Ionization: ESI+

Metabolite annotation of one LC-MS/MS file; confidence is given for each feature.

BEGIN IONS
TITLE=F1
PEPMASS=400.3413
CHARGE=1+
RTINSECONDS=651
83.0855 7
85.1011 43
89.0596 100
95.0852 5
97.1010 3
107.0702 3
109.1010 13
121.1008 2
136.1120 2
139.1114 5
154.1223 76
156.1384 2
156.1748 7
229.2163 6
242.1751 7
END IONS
The ion is C23H46NO4+.
Annotated peaks: m/z 83.0855 C6H11+; m/z 85.1011 C6H13+; m/z 95.0852 C7H11+; m/z 109.1010 C8H13+; m/z 139.1114 C9H15O+; m/z 154.1223 C9H16NO+; m/z 156.1748 C10H22N+; m/z 229.2163 C14H29O2+ (C9H17NO2 lost); m/z 242.1751 C13H24NO3+ (C10H22O lost)

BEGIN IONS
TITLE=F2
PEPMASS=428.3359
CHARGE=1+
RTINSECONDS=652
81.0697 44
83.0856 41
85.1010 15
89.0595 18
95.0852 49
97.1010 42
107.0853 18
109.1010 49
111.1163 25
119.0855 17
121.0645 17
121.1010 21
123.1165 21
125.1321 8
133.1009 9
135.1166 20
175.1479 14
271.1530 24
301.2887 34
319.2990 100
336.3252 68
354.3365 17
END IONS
The ion is C24H46NO5+.
Annotated peaks: m/z 81.0697 C6H9+; m/z 83.0856 C6H11+; m/z 85.1010 C6H13+; m/z 95.0852 C7H11+; m/z 97.1010 C7H13+; m/z 107.0853 C8H11+; m/z 109.1010 C8H13+; m/z 111.1163 C8H15+; m/z 119.0855 C9H11+; m/z 121.0645 C8H9O+; m/z 121.1010 C9H13+; m/z 123.1165 C9H15+; m/z 125.1321 C9H17+; m/z 133.1009 C10H13+; m/z 135.1166 C10H15+; m/z 175.1479 C13H19+; m/z 271.1530 C14H23O5+ (C10H23N lost); m/z 301.2887 C22H37+ (C2H9NO5 lost); m/z 319.2990 C22H39O+ (C2H7NO4 lost); m/z 336.3252 C22H42NO+ (C2H4O4 lost); m/z 354.3365 C22H44NO2+ (C2H2O3 lost)

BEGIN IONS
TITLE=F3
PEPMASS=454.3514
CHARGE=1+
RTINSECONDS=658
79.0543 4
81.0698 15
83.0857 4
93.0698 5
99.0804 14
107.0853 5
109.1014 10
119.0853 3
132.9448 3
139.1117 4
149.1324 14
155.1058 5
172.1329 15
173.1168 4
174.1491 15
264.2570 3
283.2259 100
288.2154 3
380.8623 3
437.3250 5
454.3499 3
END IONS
Ion formula probably C26H48NO5+.
Annotated peaks: m/z 81.0698 C6H9+; m/z 83.0857 C6H11+; m/z 93.0698 C7H9+; m/z 99.0804 C6H11O+; m/z 107.0853 C8H11+; m/z 109.1014 C8H13+; m/z 139.1117 C9H15O+; m/z 149.1324 C11H17+; m/z 155.1058 C9H15O2+; m/z 172.1329 C9H18NO2+; m/z 173.1168 C9H17O3+; m/z 174.1491 C9H20NO2+; m/z 283.2259 C17H31O3+ (C9H17NO2 lost); m/z 437.3250 C26H45O5+ (NH3 lost); m/z 454.3499 C26H48NO5+ precursor

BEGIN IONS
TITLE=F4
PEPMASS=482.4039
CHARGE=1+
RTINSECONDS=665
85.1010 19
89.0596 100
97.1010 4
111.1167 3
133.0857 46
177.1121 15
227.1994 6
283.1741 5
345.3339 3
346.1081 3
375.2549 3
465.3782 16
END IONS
C25H56NO7+; most likely C25H52O7 as [M+NH4]+. No structure assigned. Likely class: Organooxygen compounds.
Structure candidates for C25H52O7 [M+NH4]+, most likely first: 0.30 CCCCCCCCCCCCCOCCOCCOCCOCCOCCOCCO; 0.09 CC(C)CCCCCCCCCCOCCOCCOCCOCCOCCOCCO; 0.61 other
Annotated peaks: m/z 85.1010 C6H13+; m/z 97.1010 C7H13+; m/z 227.1994 C14H27O2+; m/z 283.1741 C12H27O7+ (C13H29N lost); m/z 465.3782 C25H53O7+ (NH3 lost)

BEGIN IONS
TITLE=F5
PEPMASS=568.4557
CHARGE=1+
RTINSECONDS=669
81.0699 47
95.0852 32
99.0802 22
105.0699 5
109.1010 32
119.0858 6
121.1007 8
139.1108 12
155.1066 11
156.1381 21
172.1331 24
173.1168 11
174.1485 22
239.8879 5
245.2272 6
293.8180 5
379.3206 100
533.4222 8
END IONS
The ion is C33H62NO6+.
Annotated peaks: m/z 81.0699 C6H9+; m/z 95.0852 C7H11+; m/z 99.0802 C6H11O+; m/z 105.0699 C8H9+; m/z 109.1010 C8H13+; m/z 119.0858 C9H11+; m/z 121.1007 C9H13+; m/z 139.1108 C9H15O+; m/z 155.1066 C9H15O2+; m/z 156.1381 C9H18NO+; m/z 172.1331 C9H18NO2+; m/z 173.1168 C9H17O3+; m/z 174.1485 C9H20NO2+; m/z 245.2272 C18H29+; m/z 379.3206 C24H43O3+ (C9H19NO3 lost)

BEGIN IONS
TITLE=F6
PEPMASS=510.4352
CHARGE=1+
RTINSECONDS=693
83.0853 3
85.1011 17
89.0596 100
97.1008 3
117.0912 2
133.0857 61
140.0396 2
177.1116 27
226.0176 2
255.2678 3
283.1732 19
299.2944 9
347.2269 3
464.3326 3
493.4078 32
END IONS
C27H60NO7+; most likely C27H56O7 as [M+NH4]+. No structure assigned. Likely class: Organooxygen compounds.
Structure candidates for C27H56O7 [M+NH4]+, most likely first: 0.50 CCCCCCCCCCCCCCCOCCOCCOCCOCCOCCOCCO; 0.50 other
Annotated peaks: m/z 85.1011 C6H13+; m/z 493.4078 C27H57O7+ (NH3 lost)
